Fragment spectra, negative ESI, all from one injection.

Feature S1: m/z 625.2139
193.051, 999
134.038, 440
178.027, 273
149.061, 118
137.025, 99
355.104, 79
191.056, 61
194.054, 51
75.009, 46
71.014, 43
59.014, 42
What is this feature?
Main product ions: 355.104 C16H19O9-, 193.051 C10H9O4-, 191.056 C7H11O6-, 149.061 C9H9O2-, 137.025 C7H5O3-, 75.009 C2H3O3-. Composition C29H37O15-; not identified further. Confidence 0.92. CE 27.5.

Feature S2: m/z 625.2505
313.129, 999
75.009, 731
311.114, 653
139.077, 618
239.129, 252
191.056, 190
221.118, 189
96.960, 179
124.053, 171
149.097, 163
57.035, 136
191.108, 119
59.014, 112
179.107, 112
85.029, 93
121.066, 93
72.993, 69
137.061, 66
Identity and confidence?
Peaks explained: 313.129 C15H21O7-, 75.009 C2H3O3-. Tentative composition C30H41O14-. Confidence 0.84. CE 27.5.

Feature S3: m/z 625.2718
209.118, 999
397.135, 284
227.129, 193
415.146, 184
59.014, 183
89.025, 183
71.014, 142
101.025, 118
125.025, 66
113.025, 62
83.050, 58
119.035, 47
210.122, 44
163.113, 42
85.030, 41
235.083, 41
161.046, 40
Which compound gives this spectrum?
Composition C27H45O16-; not identified further. Confidence 0.98. CE 27.5.

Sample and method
Species named by the depositors: Schisandra chinensis
MS platform: Q Exactive
Title: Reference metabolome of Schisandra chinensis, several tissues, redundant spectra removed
